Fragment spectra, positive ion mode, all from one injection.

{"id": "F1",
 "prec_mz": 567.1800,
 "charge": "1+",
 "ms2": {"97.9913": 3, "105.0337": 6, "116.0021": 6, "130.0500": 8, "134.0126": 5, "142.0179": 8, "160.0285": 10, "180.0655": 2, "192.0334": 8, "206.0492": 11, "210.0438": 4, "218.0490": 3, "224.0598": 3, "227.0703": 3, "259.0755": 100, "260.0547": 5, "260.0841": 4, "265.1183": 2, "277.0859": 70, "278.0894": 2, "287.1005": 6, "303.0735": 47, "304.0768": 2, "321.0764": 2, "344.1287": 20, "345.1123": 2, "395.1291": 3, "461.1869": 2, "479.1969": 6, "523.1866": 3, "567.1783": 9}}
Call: No annotation. RT = 89 s

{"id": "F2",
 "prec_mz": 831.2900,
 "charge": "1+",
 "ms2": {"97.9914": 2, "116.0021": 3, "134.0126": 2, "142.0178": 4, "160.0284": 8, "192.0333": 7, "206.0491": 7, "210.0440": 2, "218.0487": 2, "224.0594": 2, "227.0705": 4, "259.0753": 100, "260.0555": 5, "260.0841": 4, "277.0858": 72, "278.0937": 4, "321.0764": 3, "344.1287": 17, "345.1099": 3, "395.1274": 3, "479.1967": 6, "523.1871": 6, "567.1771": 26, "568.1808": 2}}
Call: Not annotated. RT = 89 s

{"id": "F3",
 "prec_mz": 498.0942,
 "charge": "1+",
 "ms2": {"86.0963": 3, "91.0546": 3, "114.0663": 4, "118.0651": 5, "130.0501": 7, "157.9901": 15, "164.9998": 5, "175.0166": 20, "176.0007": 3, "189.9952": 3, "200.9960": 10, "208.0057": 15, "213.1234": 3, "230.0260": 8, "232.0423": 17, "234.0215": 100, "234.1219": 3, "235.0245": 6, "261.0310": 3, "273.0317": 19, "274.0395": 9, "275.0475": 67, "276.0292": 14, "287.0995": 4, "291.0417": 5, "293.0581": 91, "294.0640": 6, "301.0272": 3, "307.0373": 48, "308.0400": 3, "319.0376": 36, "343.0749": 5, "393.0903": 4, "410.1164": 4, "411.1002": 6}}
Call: Unassigned. RT = 90 s

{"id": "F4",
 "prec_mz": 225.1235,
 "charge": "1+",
 "ms2": {"60.0450": [16, "C2H6NO+"], "61.0112": 13, "61.0402": 19, "69.0703": [12, "C5H9+"], "70.0655": [31, "C4H8N+"], "71.0495": [21, "C4H7O+"], "82.0654": [19, "C5H8N+"], "84.0446": [8, "C4H6NO+"], "88.0395": [14, "C3H6NO2+"], "91.0543": [35, "C7H7+"], "95.0492": [13, "C6H7O+"], "105.0336": [21, "C7H5O+"], "106.0500": [39, "C3H8NO3+"], "113.0598": [33, "C6H9O2+"], "115.0578": 10, "116.0707": [37, "C5H10NO2+"], "119.0857": [15, "C9H11+"], "120.0809": [28, "C8H10N+"], "123.0442": [17, "C7H7O2+"], "130.0502": [11, "C5H8NO3+"], "134.0965": [15, "C9H12N+"], "143.0527": 10, "147.0804": [12, "C10H11O+"], "149.0600": [9, "C9H9O2+"], "161.1078": [27, "C10H13N2+"], "162.0915": [13, "C10H12NO+"], "164.1071": [9, "C10H14NO+"], "165.0912": [100, "C10H13O2+"], "168.0769": 37, "179.1185": [12, "C10H15N2O+"], "183.1130": [15, "C9H15N2O2+"], "197.1285": [22, "C10H17N2O2+"], "207.0756": 12, "207.1138": [19, "C11H15N2O2+"], "208.0966": [9, "C11H14NO3+"], "225.1235": [48, "precursor"]}}
Call: Ion formula C11H17N2O3+; adduct and structure open. RT = 92 s

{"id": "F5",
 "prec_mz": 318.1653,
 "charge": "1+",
 "ms2": {"60.0449": [10, "C2H6NO+"], "60.0813": [5, "C3H10N+"], "70.0291": [11, "C3H4NO+"], "72.0811": [13, "C4H10N+"], "85.0286": [28, "C4H5O2+"], "85.0398": [9, "C3H5N2O+"], "86.0966": [100, "C5H12N+"], "88.0395": [15, "C3H6NO2+"], "99.0443": 4, "99.0553": [4, "C4H7N2O+"], "100.0394": [23, "C4H6NO2+"], "102.0551": [75, "C4H8NO2+"], "113.0233": [4, "C5H5O3+"], "114.0551": [11, "C5H8NO2+"], "125.0598": [5, "C7H9O2+"], "127.0503": [32, "C5H7N2O2+"], "131.0815": [5, "C5H11N2O2+"], "132.1020": [60, "C6H14NO2+"], "143.0704": [24, "C7H11O3+"], "143.1180": [42, "C7H15N2O+"], "155.0453": [4, "C6H7N2O3+"], "157.0868": [5, "C8H13O3+"], "159.0767": [62, "C6H11N2O3+"], "159.1124": 4, "171.1130": [5, "C8H15N2O2+"], "175.0968": [6, "C8H15O4+"], "187.0716": [66, "C7H11N2O4+"], "187.1072": [6, "C8H15N2O3+"], "189.1235": [47, "C8H17N2O3+"], "215.1396": [7, "C10H19N2O3+"], "217.1267": 4, "219.1342": [8, "C9H19N2O4+"], "223.1082": [8, "C11H15N2O3+"], "240.1345": [25, "C11H18N3O3+"], "269.1134": [4, "C12H17N2O5+"], "300.1568": [11, "C13H22N3O5+"]}}
Call: Likely formula C13H23N3O6 ([M+H]+, ion C13H24N3O6+). RT = 93 s

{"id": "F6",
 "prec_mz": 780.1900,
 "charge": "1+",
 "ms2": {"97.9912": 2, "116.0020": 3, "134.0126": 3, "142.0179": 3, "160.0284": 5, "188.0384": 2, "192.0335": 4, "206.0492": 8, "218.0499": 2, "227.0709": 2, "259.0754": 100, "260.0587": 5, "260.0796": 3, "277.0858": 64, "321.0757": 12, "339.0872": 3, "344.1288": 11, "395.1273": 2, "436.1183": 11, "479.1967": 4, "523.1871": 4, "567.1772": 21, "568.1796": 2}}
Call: Unassigned. RT = 95 s

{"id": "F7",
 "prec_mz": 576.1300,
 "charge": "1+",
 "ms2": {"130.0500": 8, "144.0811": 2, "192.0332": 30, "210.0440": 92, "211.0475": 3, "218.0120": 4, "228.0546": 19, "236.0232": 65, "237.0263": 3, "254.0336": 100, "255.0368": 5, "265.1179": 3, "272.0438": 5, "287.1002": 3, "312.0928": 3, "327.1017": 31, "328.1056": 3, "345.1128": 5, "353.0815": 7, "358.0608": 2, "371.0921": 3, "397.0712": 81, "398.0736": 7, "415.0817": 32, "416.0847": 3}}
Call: No annotation. RT = 98 s

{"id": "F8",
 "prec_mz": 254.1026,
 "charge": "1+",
 "ms2": {"76.0398": [6, "C2H6NO2+"], "84.0811": [5, "C5H10N+"], "88.0396": 4, "91.0545": 4, "105.0336": [22, "C7H5O+"], "112.0871": 3, "119.0494": [5, "C8H7O+"], "121.0650": 4, "123.0445": 4, "123.0543": 3, "128.0707": 4, "136.0759": [100, "C8H10NO+"], "137.0599": [44, "C8H9O2+"], "147.0557": 5, "149.0600": [5, "C9H9O2+"], "150.0912": [6, "C9H12NO+"], "161.0715": 4, "165.0548": [9, "C9H9O3+"], "166.0866": [23, "C9H12NO2+"], "177.0546": [5, "C10H9O3+"], "179.0707": [11, "C10H11O3+"], "182.0816": [7, "C9H12NO3+"], "189.1027": 3, "190.1224": 5, "195.0653": [6, "C10H11O4+"], "207.1325": 4, "208.0971": [50, "C11H14NO3+"], "209.0966": 33, "212.0924": [5, "C10H14NO4+"], "219.1146": 4, "235.1104": 5, "236.0910": [4, "C12H14NO4+"], "236.1274": 6, "237.1245": 3, "238.1078": 5, "254.1004": [3, "precursor"]}}
Call: Likely formula C12H15NO5 ([M+H]+, ion C12H16NO5+). Likely class: Carboxylic acids and derivatives. RT = 98 s

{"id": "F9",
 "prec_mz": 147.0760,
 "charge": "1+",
 "ms2": {"84.0446": [100, "C4H6NO+"], "85.0478": 2, "91.0543": 4, "101.0711": [7, "C4H9N2O+"], "102.0551": [4, "C4H8NO2+"], "119.0493": 6, "130.0500": [84, "C5H8NO3+"], "131.0540": 2, "147.0770": [5, "precursor"]}}
Call: Level 2: Glutamine | C5H10N2O3 | [M+H]+ | N=C(O)CCC(N)C(=O)O. (Carboxylic acids and derivatives). RT = 99 s

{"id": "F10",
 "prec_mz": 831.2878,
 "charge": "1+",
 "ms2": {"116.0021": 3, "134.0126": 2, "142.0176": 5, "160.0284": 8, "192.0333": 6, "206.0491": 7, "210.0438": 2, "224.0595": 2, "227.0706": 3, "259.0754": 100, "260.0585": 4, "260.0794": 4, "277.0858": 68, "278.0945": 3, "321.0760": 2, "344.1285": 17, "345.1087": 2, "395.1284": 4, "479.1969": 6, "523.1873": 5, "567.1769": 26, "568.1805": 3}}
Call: No annotation. RT = 100 s

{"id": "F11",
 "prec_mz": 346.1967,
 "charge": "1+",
 "ms2": {"60.0813": 2, "72.0812": [21, "C4H10N+"], "85.0286": [10, "C4H5O2+"], "102.0551": [11, "C4H8NO2+"], "107.0856": 2, "118.0865": 2, "121.1013": 2, "141.1024": [5, "C7H13N2O+"], "142.0864": [10, "C7H12NO2+"], "149.0964": 2, "156.1022": [22, "C8H14NO2+"], "169.0977": 2, "184.0970": 3, "201.1235": [100, "C9H17N2O3+"], "202.1269": 5, "229.1186": [14, "C10H17N2O4+"]}}
Call: Likely formula C15H27N3O6 ([M+H]+, ion C15H28N3O6+). Likely class: Polypeptides. RT = 101 s.
Structure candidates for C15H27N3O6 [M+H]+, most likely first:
- COC(=O)CC(N)C(=O)NC(C(=O)NC(C(=O)O)C(C)C)C(C)C (in silico) 7%
- Asp-Leu-Val, CC(C)CC(NC(=O)C(N)CC(=O)O)C(=O)NC(C(=O)O)C(C)C 3%
- something else 90%

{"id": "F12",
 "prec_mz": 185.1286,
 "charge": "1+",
 "ms2": {"55.0548": 3, "69.0703": 3, "79.0546": 4, "81.0701": [10, "C6H9+"], "83.0858": 4, "85.0286": [12, "C4H5O2+"], "86.0966": [26, "C5H12N+"], "91.0543": [6, "C7H7+"], "93.0700": [6, "C7H9+"], "97.0648": 3, "98.0602": [6, "C5H8NO+"], "100.0758": [7, "C5H10NO+"], "105.0700": [11, "C8H9+"], "107.0856": [9, "C8H11+"], "109.0286": 7, "109.0649": [33, "C7H9O+"], "112.1122": [7, "C7H14N+"], "114.0914": 3, "121.0649": [8, "C8H9O+"], "121.1013": 6, "123.0805": [6, "C8H11O+"], "125.0599": [19, "C7H9O2+"], "125.1074": [24, "C7H13N2+"], "126.0915": [100, "C7H12NO+"], "127.0389": 4, "138.0915": [5, "C8H12NO+"], "139.0756": [5, "C8H11O2+"], "139.1121": 4, "140.1070": [7, "C8H14NO+"], "143.1180": [13, "C7H15N2O+"], "149.0963": 7, "153.0547": 4, "157.1338": [5, "C8H17N2O+"], "167.0704": 5, "167.1066": 3, "185.1287": [26, "precursor"]}}
Call: Best ion formula, uncertain: C9H17N2O2+. RT = 101 s

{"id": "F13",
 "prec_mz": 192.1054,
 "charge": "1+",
 "ms2": {"61.0111": [29, "C2H5S+"], "69.0703": [100, "C5H9+"], "70.0736": 2, "73.0651": [17, "C4H9O+"], "87.0264": [7, "C4H7S+"], "91.0543": [19, "C7H7+"], "97.0649": [28, "C6H9O+"], "101.0419": 2, "115.0755": [69, "C6H11O2+"], "129.0369": 3, "146.0602": 46, "147.0445": 2, "147.0633": 2, "161.0417": 5, "170.0469": 4, "175.0789": [96, "C8H15O2S+"], "176.0822": 4, "192.1026": 2}}
Call: Ion formula C8H18NO2S+; adduct and structure open. RT = 102 s

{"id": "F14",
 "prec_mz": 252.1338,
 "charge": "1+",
 "ms2": {"56.0500": 4, "81.0703": [4, "C6H9+"], "84.0446": 3, "88.0396": [6, "C3H6NO2+"], "91.0544": [11, "C7H7+"], "105.0336": [11, "C7H5O+"], "105.0700": 3, "109.0763": [19, "C6H9N2+"], "120.0445": 4, "121.0761": [36, "C7H9N2+"], "135.0916": [11, "C8H11N2+"], "137.0597": 3, "145.0287": [21, "C9H5O2+"], "147.0554": [6, "C8H7N2O+"], "147.0918": [36, "C9H11N2+"], "151.1118": 3, "161.1074": 3, "164.1186": [97, "C9H14N3+"], "165.1024": [4, "C9H13N2O+"], "175.0874": [6, "C10H11N2O+"], "177.0549": [56, "C10H9O3+"], "179.1183": [16, "C10H15N2O+"], "189.1405": 4, "190.1226": 4, "193.0976": [29, "C10H13N2O2+"], "206.1293": [100, "C11H16N3O+"], "207.1130": 4, "207.1319": 4, "209.1173": 11, "210.1240": [56, "C10H16N3O2+"], "233.1282": 5, "234.1240": [8, "C12H16N3O2+"], "234.1503": 4, "235.1080": 3, "235.1462": 6, "252.1339": [81, "precursor"]}}
Call: Likely formula C12H17N3O3 ([M+H]+, ion C12H18N3O3+). Likely class: Carboxylic acids and derivatives. RT = 102 s

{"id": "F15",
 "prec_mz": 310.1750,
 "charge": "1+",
 "ms2": {"83.0606": 3, "84.0446": [12, "C4H6NO+"], "85.0286": 3, "91.0543": [7, "C7H7+"], "101.0711": 3, "129.0659": [15, "C5H9N2O2+"], "130.0500": [100, "C5H8NO3+"], "131.0537": 2, "136.0758": [15, "C8H10NO+"], "147.0765": [13, "C5H11N2O3+"], "219.1131": 2, "247.1077": [5, "C13H15N2O3+"], "248.0916": 7, "265.1182": [18, "C13H17N2O4+"]}}
Call: Best ion formula, uncertain: C15H24N3O4+. RT = 104 s

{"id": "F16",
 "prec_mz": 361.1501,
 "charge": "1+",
 "ms2": {"85.0286": [4, "C4H5O2+"], "93.0700": 3, "107.0857": [7, "C8H11+"], "109.0649": [100, "C7H9O+"], "110.0683": 4, "121.0650": [4, "C8H9O+"], "121.1013": 4, "123.0806": [6, "C8H11O+"], "131.0857": 3, "139.0754": 2, "141.0183": [7, "C6H5O4+"], "149.0963": [18, "C10H13O+"], "167.1069": [24, "C10H15O2+"], "185.0815": [5, "C9H13O4+"], "185.1173": [14, "C10H17O3+"]}}
Call: Likely formula C16H24O9 ([M+H]+, ion C16H25O9+). RT = 107 s

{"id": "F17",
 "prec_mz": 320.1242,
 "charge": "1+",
 "ms2": {"56.0501": [6, "C3H6N+"], "60.0813": 2, "70.0292": [6, "C3H4NO+"], "70.0656": [8, "C4H8N+"], "72.0811": 2, "85.0286": [14, "C4H5O2+"], "85.0397": 3, "86.0320": 4, "86.0966": 4, "88.0395": 2, "99.0554": [28, "C4H7N2O+"], "102.0552": 2, "107.0491": 3, "116.0708": [6, "C5H10NO2+"], "120.0809": [100, "C8H10N+"], "121.0841": 3, "127.0503": [81, "C5H7N2O2+"], "130.0654": 3, "132.0812": 3, "142.0322": 4, "143.0455": 3, "146.0602": 4, "155.0452": [11, "C6H7N2O3+"], "159.0919": [6, "C10H11N2+"], "166.0863": [6, "C9H12NO2+"], "170.0268": 2, "173.0923": 3, "188.0708": [19, "C11H10NO2+"], "205.0978": [6, "C11H13N2O2+"], "256.1077": 3, "274.1186": [71, "C14H16N3O3+"], "275.1195": 4, "320.1231": [6, "precursor"]}}
Call: Likely formula C15H17N3O5 ([M+H]+, ion C15H18N3O5+). RT = 108 s

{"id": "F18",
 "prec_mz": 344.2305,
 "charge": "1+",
 "ms2": {"55.0549": 3, "60.0813": 4, "70.0655": 12, "72.0812": 6, "81.0702": 3, "85.0287": [16, "C4H5O2+"], "86.0967": 17, "87.0443": 4, "89.0599": [100, "C4H9O2+"], "90.0632": 2, "93.0701": 3, "95.0857": 4, "107.0704": 2, "109.0650": 3, "114.0664": 4, "116.0708": 60, "119.0860": 2, "123.0806": 4, "123.1167": 3, "133.0861": [62, "C6H13O3+"], "137.0961": 3, "141.0912": 2, "150.0551": 3, "151.1120": 2, "165.0912": [4, "C10H13O2+"], "168.0652": 4, "168.1013": 4, "169.0861": [23, "C9H13O3+"], "177.1124": [15, "C8H17O4+"], "182.1293": 5, "183.1158": 2, "201.1236": 20, "221.1390": 2, "239.1480": 2, "283.1746": 3, "327.2013": [25, "C14H31O8+"]}}
Call: Ion formula C14H34NO8+; adduct and structure open. Likely class: Organooxygen compounds. RT = 109 s

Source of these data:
Sample origin: Homo sapiens
Mass spectrometer: Q Exactive
Study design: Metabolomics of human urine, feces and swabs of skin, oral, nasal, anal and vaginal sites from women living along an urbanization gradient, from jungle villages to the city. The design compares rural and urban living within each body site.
Sample metadata: method: C18 positive ESI, Q Exactive; extract: methanol; material: urine; clinical group: healthy
Dataset: Amerindians UrbanizationGradient
